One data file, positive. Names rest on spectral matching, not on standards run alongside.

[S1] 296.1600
55.0549 14 C4H7+
57.0705 10 C4H9+
70.0656 13 C4H8N+
72.0811 14 C4H10N+
81.0701 14 C6H9+
84.0810 37 C5H10N+
85.0286 11 C4H5O2+
86.0966 18 C5H12N+
99.0805 31 C6H11O+
101.0599 13 C5H9O2+
116.0702 9 C5H10NO2+
122.0713 62 C6H8N3+
123.0796 16 C8H11O+
129.1024 11 C6H13N2O+
131.0524 14
135.0917 52 C8H11N2+
139.0982 65
145.0499 10 C6H9O4+
167.0928 12
216.1494 62 C13H18N3+ (CH4O4 lost)
219.1139 13 C12H15N2O2+ (C2H7NO2 lost)
232.1454 100 C13H18N3O+ (CH2O2 + H2O lost)
232.9280 37
236.1407 10
237.1247 17 C12H17N2O3+ (C2H5NO lost)
250.9390 14
278.1505 59 C14H20N3O3+ (H2O lost)
281.0482 9
Best ion formula, uncertain: C14H22N3O4+. Estimated probability 0.82. Eluted at 0.8 min.

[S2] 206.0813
56.9653 5
73.0652 8
81.0702 8
91.0543 6
93.0699 4
105.0701 6
107.0853 5
118.0652 74 C8H8N+ from *c1c[nH]c2ccccc12
119.0690 7
119.0858 7
130.0653 55 C9H8N+ indolylmethyl (quinolinium)
131.0688 5
132.0808 13 C9H10N+ from *Cc1c[nH]c2ccccc12
133.1013 6
144.0807 13 C10H10N+ (CH2O3 lost)
145.1012 5
146.0602 57 C9H8NO+ (C2H4O2 lost)
147.0807 9
147.1171 4
149.0234 5
160.0759 100 C10H10NO+ (CH2O2 lost)
161.0799 11
161.0962 12
170.0600 31 C11H8NO+ (2 H2O lost)
188.0707 100 C11H10NO2+ (H2O lost)
189.0740 12
189.0911 9
206.0814 62 precursor
Putatively Indolelactic acid (C11H11NO3, [M+H]+): O=C(O)C(O)Cc1c[nH]c2ccccc12. Eluted at 2.4 min.

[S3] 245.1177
81.0701 3
93.0698 4
95.0493 3
121.1013 10 C9H13+
123.0440 5 C7H7O2+
126.0915 4
135.1169 3
139.1118 6
141.0547 10 C7H9O3+
155.0705 8 C8H11O3+ (C7H6 lost)
163.1118 7 C11H15O+ (C4H2O2 lost)
171.0653 6
172.0885 100 C12H12O+•
173.0918 14
182.1541 8
185.0809 4
185.0963 21 C13H13O+ (C2H4O2 lost)
188.1266 4
195.0658 5
199.1116 3
200.0756 5
200.1647 8
213.0761 9
216.1216 4
227.0907 6
227.1251 4
230.0938 11 C14H14O3+•
245.1173 39 precursor
Likely formula C15H16O3 ([M+H]+, ion C15H17O3+). Estimated probability 0.94. Eluted at 2.4 min.

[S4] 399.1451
56.0500 8 C3H6N+
69.0339 3 C4H5O+
74.0603 5 C3H8NO+
84.0809 3
84.9599 9
97.0285 56 C5H5O2+
102.0551 36 C4H8NO2+
123.0555 5
136.0619 69 C5H6N5+
137.0651 3
145.0319 4 C6H9O2S+
158.9277 4
163.0422 3 C6H11O3S+
176.9387 4
186.9225 4
204.9333 6
214.9174 7
216.9503 4
232.9285 30
234.9619 3
246.9437 2
250.0936 100 C10H12N5O3+
250.9386 13
251.0966 11
264.0902 5
287.9690 7
298.0967 14 C11H16N5O3S+
305.9788 4
C15H22N6O5S, [M+H]+: S-adenosyl-L-methionine or an isomer (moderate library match). C(CC(N)C(=O)[O-])[S+](C)CC1OC(n2cnc3c(N)ncnc32)C(O)C1O. Eluted at 0.3 min.

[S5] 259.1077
56.9654 13
68.0500 9 C4H6N+
70.0655 28 C4H8N+
79.0543 10 C6H7+
84.0811 30 C5H10N+
86.0966 32
91.0544 49 C7H7+
95.0857 11 C7H11+
105.0701 11 C8H9+
107.0492 11 C7H7O+
107.0855 9 C8H11+
119.0855 11 C9H11+
126.0918 10
146.0599 60 C9H8NO+
163.0756 22 C10H11O2+ (C4H4N2O lost)
168.0531 26 C7H8N2O3+•
170.0963 44 C12H12N+ (C2H3NO3 lost)
177.0912 20 C11H13O2+ (C3H2N2O lost)
181.0863 28 C10H13O3+ (C4H2N2 lost)
185.1077 22 C12H13N2+ (C2H2O3 lost)
195.1017 11
202.0863 12 C12H12NO2+ (C2H3NO lost)
205.0864 12 C12H13O3+ (C2H2N2 lost)
213.0989 12
223.0968 31
231.1126 21 C13H15N2O2+ (CO lost)
241.0999 38
259.1074 100 precursor
Likely formula C14H14N2O3 ([M+H]+, ion C14H15N2O3+). Estimated probability 0.76. Eluted at 2.0 min.

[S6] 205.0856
56.0500 18
56.9652 9
104.0529 51
112.0756 15
123.0806 16 C8H11O+ (C4H2O2 lost)
126.0549 7
129.0699 19 C10H9+ (C2H4O3 lost)
131.0855 19 C10H11+ (C2H2O3 lost)
133.0318 17
139.9822 17
141.0700 21 C11H9+ (CH2O2 + H2O lost)
141.9782 6
149.0231 19 C8H5O3+ (C4H8 lost)
150.0585 45
151.0757 11 C9H11O2+ (C3H2O lost)
157.0650 26 C11H9O+ (CH4O2 lost)
158.0810 34
159.0809 27 C11H11O+ (CH2O2 lost)
160.0795 6
161.0596 6 C10H9O2+ (C2H4O lost)
163.9404 16
169.0653 11 C12H9O+ (2 H2O lost)
175.0756 100 C11H11O2+ (CH2O lost)
176.0789 14
177.0908 10 C11H13O2+ (CO lost)
178.0502 6
187.0751 40 C12H11O2+ (H2O lost)
205.0858 83 precursor
Composition C12H13O3+; not identified further. Estimated probability 0.91. Eluted at 1.7 min.

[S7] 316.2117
62.0605 5 C2H8NO+
70.0656 3
72.0810 3
81.0701 6 C6H9+
84.0810 6 C5H10N+
86.0967 6 C5H12N+
102.0915 100 C5H12NO+
103.0947 6
115.0393 4 C5H7O3+
123.1169 24 C9H15+
124.1204 2
128.1070 3
149.0598 5 C9H9O2+
184.1695 2
203.0821 3
316.2119 48 precursor
Likely formula C16H29NO5 ([M+H]+, ion C16H30NO5+). Likely class: Fatty Acyls. Estimated probability 0.90. Eluted at 1.7 min.
Structure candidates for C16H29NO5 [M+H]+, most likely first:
- COC(=O)CCC(=O)OCCN1C(C)(C)CC(O)CC1(C)C 0.11
- CC1(C)CC(OC(=O)CCCC(=O)O)CC(C)(C)N1CCO (in silico) 0.03
- COC(=O)CCC(=O)OC1CC(C)(C)N(CCO)C(C)(C)C1 (in silico) 0.03
- not listed 0.83

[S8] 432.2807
70.0655 20
71.0859 3
72.0811 19
84.0810 13
85.1014 3
86.0966 26
87.0443 3
89.0598 100 C4H9O2+
89.1074 3
90.0633 4
95.0859 3
116.0709 7
120.0813 4
121.1007 2
129.1022 9
130.0861 3
133.0861 63 C6H13O3+
134.0887 3
136.0757 4
166.0865 2
177.1118 16 C8H17O4+
221.1372 2
247.1112 4
269.1909 4
391.2497 18
392.2514 3
415.2556 20 C18H39O10+ (NH3 lost)
432.2777 2 precursor
Composition C18H42NO10+; not identified further. Estimated probability 1.00. Eluted at 2.2 min.

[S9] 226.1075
55.0548 18 C4H7+
57.0705 4 C4H9+
69.0704 4 C5H9+
70.0656 15 C4H8N+
72.0812 9 C4H10N+
83.0495 10 C5H7O+
83.0858 4 C6H11+
84.0811 9 C5H10N+
90.9768 13
101.0598 32 C5H9O2+
105.0336 9 C7H5O+
114.1032 7
117.9801 4
121.0650 4 C8H9O+
122.0966 20 C8H12N+
123.0442 4 C7H7O2+
126.0552 52 C6H8NO2+
138.0551 20 C7H8NO2+ (C4H8O2 lost)
152.0709 20 C8H10NO2+ (C3H6O2 lost)
166.0499 4 C8H8NO3+ (C3H8O lost)
180.0658 9 C9H10NO3+ (C2H6O lost)
181.1454 7
182.0806 4 C9H12NO3+ (C2H4O lost)
184.9694 19
203.9384 5
207.1128 8
208.9442 8
226.1078 100 precursor
Likely formula C11H15NO4 ([M+H]+, ion C11H16NO4+). Estimated probability 0.97. Eluted at 0.8 min.
Structure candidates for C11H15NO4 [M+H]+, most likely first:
- Cc1c(O)c(=O)ccn1C1CCC(CO)O1 0.04
- 5-(3-hydroxy-2-methyl-4-oxo-1-pyridinyl)pentanoic acid, Cc1c(O)c(=O)ccn1CCCCC(=O)O 0.04
- 3-(3,4-dimethyl-2,5-dioxopyrrol-1-yl)-2-methylbutanoic acid, CC1=C(C)C(=O)N(C(C)C(C)C(=O)O)C1=O 0.04
- not listed 0.88

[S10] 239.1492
59.0498 3
72.0811 3
89.0599 100 C4H9O2+
90.0632 4
105.0338 4 C7H5O+
133.0860 37 C6H13O3+
134.0900 3
151.0971 3
161.1073 5
177.1121 4 C8H17O4+ (C2H6O2 lost)
179.1180 13
194.1295 4
195.1234 5 C8H19O5+ (C2H4O lost)
239.1474 7 precursor
Composition C10H23O6+; not identified further. Possibly formed in the source. Estimated probability 1.00. Eluted at 1.0 min.

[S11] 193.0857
56.9654 3
58.0657 7
59.0497 23 C3H7O+
69.0704 3
81.0703 4
91.0544 9 C7H7+
105.0700 45 C8H9+ (C3H4O3 lost)
107.9601 4
115.0544 7 C9H7+ (C2H6O3 lost)
119.0857 6 C9H11+ (C2H2O3 lost)
123.0916 3
128.0188 2
133.0649 64 C9H9O+ (C2H4O2 lost)
133.1012 8
134.0685 3
135.0443 16 C8H7O2+ (C3H6O lost)
141.9704 3
142.9787 8
143.0607 3
147.0809 4
147.1172 11
156.9577 3
161.0600 100 C10H9O2+ (CH4O lost)
162.0630 15
169.9752 2
170.9725 14
175.0771 3
193.0855 18 precursor
Composition C11H13O3+; not identified further. Estimated probability 1.00. Eluted at 1.7 min.

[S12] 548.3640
86.0965 2
87.0442 8 C4H7O2+
89.0599 100 C4H9O2+
90.0631 5
107.0703 2
131.0704 5 C6H11O3+
133.0860 77 C6H13O3+
134.0894 5
175.0966 3
177.1124 24 C8H17O4+
221.1402 3
447.3466 3
503.3063 9 C22H47O12+ (C2H7N lost)
504.3088 2
548.3647 5 precursor
Likely formula C24H50O12 ([M+NH4]+, ion C24H54NO12+). Likely class: Organooxygen compounds. Estimated probability 0.94. Eluted at 2.4 min.
Structure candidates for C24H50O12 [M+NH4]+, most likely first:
- CCOCCOCCOCCOCCOCCOCCOCCOCCOCCOCCOCCO (in silico) 0.13
- not listed 0.87

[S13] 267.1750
55.0548 2 C4H7+
56.9654 6
81.0702 6 C6H9+
84.0810 2
93.0701 2 C7H9+
95.0859 4 C7H11+
107.0855 5 C8H11+
119.0857 4 C9H11+
133.1013 5 C10H13+
143.0859 6 C11H11+
145.1016 4 C11H13+
185.0963 3 C13H13O+ (C6H10 lost)
187.1118 4 C13H15O+ (C6H8 lost)
193.1014 4 C15H13+ (C4H10O lost)
203.1071 6
205.1002 6 C16H13+ (C3H10O lost)
207.1178 14 C16H15+ (C3H8O lost)
208.1238 6
209.1333 5 C16H17+ (C3H6O lost)
220.1249 9 C17H16+•
221.1343 10 C17H17+ (C2H6O lost)
231.1026 4
231.1378 4
234.1406 6 C18H18+•
249.1117 5
249.1645 43 C19H21+ (H2O lost)
250.1672 7
267.1747 100 precursor
Composition C19H23O+; not identified further. Estimated probability 0.99. Eluted at 2.4 min.

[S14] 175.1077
56.9653 6
58.0657 3
60.0561 13
70.0655 100 C4H8N+
71.0688 4
72.0811 3
76.0760 3
84.9599 37
92.9497 4
101.0598 9 C5H9O2+ (C2H6N2O lost)
102.9703 6
112.0758 93 C6H10NO+ (CH5NO2 lost)
112.1118 3
113.0709 16 C5H9N2O+ (C2H6O2 lost)
113.0790 7
114.0550 4 C5H8NO2+ (C2H7NO lost)
115.0867 29 C5H11N2O+ (C2H4O2 lost)
116.0707 32 C5H10NO2+ (C2H5NO lost)
129.1022 7 C6H13N2O+ (CH2O2 lost)
130.0974 4
140.1070 12
143.9969 4
157.0971 3
158.0811 7 C7H12NO3+ (NH3 lost)
158.0927 3
158.1177 4
159.0765 27 C6H11N2O3+ (CH4 lost)
175.1073 10 precursor
Composition C7H15N2O3+; not identified further. Estimated probability 0.99. Eluted at 0.3 min.

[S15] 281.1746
69.0704 15 C5H9+
70.0655 26
81.0701 35 C6H9+
84.0810 29
85.0650 23 C5H9O+
93.0702 27 C7H9+
95.0857 26 C7H11+
97.0650 11 C6H9O+
105.0701 27 C8H9+
107.0493 15 C7H7O+
119.0856 31 C9H11+
121.1014 30 C9H13+
131.0859 15 C10H11+
133.1010 12 C10H13+
145.1013 12 C11H13+
150.0268 13
157.1015 28
159.1173 47 C12H15+
161.0963 13 C11H13O+
175.1118 12 C12H15O+
199.1482 40 C15H19+ (CH6O4 lost)
205.1222 65 C13H17O2+ (C3H8O2 lost)
217.1588 31 C15H21O+ (CH2O2 + H2O lost)
235.1089 43
245.1179 13
245.1552 64 C16H21O2+ (2 H2O lost)
263.1643 100 C16H23O3+ (H2O lost)
264.1628 27
Formula C16H24O4 ([M+H]+), rings plus double bonds: 5. No structure assigned. Eluted at 2.4 min.

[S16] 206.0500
56.9652 4
58.9956 6 C2H3S+
69.0704 2
70.0655 4 C4H8N+
73.0652 8 C4H9O+
84.9603 2
86.9901 13 C3H3OS+
88.0396 24 C3H6NO2+
93.0700 3
100.0218 9 C4H6NS+
107.0493 6 C7H7O+ (H5NO3S lost)
119.0163 27 C4H7O2S+ (C3H5NO2 lost)
128.9510 5
130.0995 3
146.0271 7 C5H8NO2S+ (C2H4O2 lost)
146.0600 2
149.0232 2
160.0430 100 C6H10NO2S+ (CH2O2 lost)
161.0459 8
161.0593 2
163.9407 7
181.9509 5
189.0227 3
206.0462 38 precursor
Likely formula C7H11NO4S ([M+H]+, ion C7H12NO4S+). Estimated probability 0.95. Eluted at 0.7 min.

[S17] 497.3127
65.0165 5
70.0655 12 C4H8N+
72.0812 8 C4H10N+
84.0810 12 C5H10N+
86.0971 7 C5H12N+
98.0965 29 C6H12N+
100.0758 11 C5H10NO+
107.0495 10 C7H7O+
112.1121 70 C7H14N+
116.0704 9 C5H10NO2+
128.0700 6 C6H10NO2+
129.1389 43 C7H17N2+
137.0602 6 C8H9O2+
147.0444 27 C9H7O2+
155.1182 25 C8H15N2O+
168.1586 6
204.1023 13 C12H14NO2+
206.1181 11 C12H16NO2+
260.9631 6
275.1752 7 C16H23N2O2+
277.1892 7 C11H25N4O4+
303.1734 8 C22H23O+
351.2774 9
362.2446 11 C20H32N3O3+
377.2569 34
378.2577 9
443.2523 6
497.3129 100 precursor
Likely formula C28H40N4O4 ([M+H]+, ion C28H41N4O4+). Estimated probability 0.91. Eluted at 1.7 min.
Structure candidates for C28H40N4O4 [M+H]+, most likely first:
- O=C1CC(c2ccc(O)cc2)NCCCNCCCCN(C(=O)CCc2ccc(O)cc2)CCCN1 (in silico) 0.20
- not listed 0.80

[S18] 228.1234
67.0546 3
69.0702 2
81.0702 3
95.0856 3
105.0700 2
107.0856 2
108.0809 4 C7H10N+
109.1013 4 C8H13+
147.1170 5
154.0864 52 C8H12NO2+ (C3H6O2 lost)
155.0894 4
165.1276 3
168.1021 100 C9H14NO2+ (C2H4O2 lost)
169.1056 10
175.1123 2
191.1067 3
193.1225 3
196.0970 21 C10H14NO3+ (CH4O lost)
197.1000 3
209.1169 2
210.1125 16 C11H16NO3+ (H2O lost)
211.1158 2
228.1240 2 precursor
Composition C11H18NO4+; not identified further. Estimated probability 1.00. Eluted at 2.6 min.

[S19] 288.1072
56.9654 4
70.0655 10 C4H8N+
72.0812 13 C4H10N+
81.0703 14 C6H9+
84.0811 9 C5H10N+
86.0967 5 C5H12N+
90.0551 13 C3H8NO2+
100.0758 4 C5H10NO+
107.0606 4
116.0706 6 C5H10NO2+
129.1023 4
139.0392 9 C7H7O3+
146.1176 4
153.0550 31 C8H9O3+
154.0589 4
171.0654 52 C8H11O4+
171.1495 7
172.0699 7
181.0495 7 C9H9O4+
189.0068 6
199.0603 100 C9H11O5+ (C3H7NO2 lost)
200.0636 10
223.9869 14
224.0920 14 C11H14NO4+ (CH2O2 + H2O lost)
228.0975 4
241.9968 12
242.1006 5
270.0970 8 C12H16NO6+ (H2O lost)
Likely formula C12H17NO7 ([M+H]+, ion C12H18NO7+). Estimated probability 0.94. Eluted at 0.5 min.

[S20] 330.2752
69.0703 2
81.0701 4 C6H9+
85.0648 3
86.0966 73 C5H12N+
87.1000 4
98.0966 23 C6H12N+
105.0702 2
115.1231 4
116.1071 100 C6H14NO+
117.1105 7
122.0714 3
133.1014 2
133.1337 94 C6H17N2O+
134.1374 6
143.0857 3
145.1013 3
157.1017 3
170.1541 28 C10H20NO+
171.1582 4
185.1322 3
198.1490 8 C11H20NO2+
213.1277 3
231.1385 4
246.2180 3
295.2058 6
312.2637 4 C17H34N3O2+ (H2O lost)
313.2151 6
330.2752 71 precursor
Likely formula C17H35N3O3 ([M+H]+, ion C17H36N3O3+). Estimated probability 0.96. Eluted at 2.3 min.

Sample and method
Sample origin: Rattus norvegicus
Acquired on: Q Exactive
Study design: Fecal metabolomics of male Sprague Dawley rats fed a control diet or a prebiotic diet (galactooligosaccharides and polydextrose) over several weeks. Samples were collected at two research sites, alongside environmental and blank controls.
This injection: material: feces
Dataset: ONR RatStudy
Tags: Sleep Deprivation
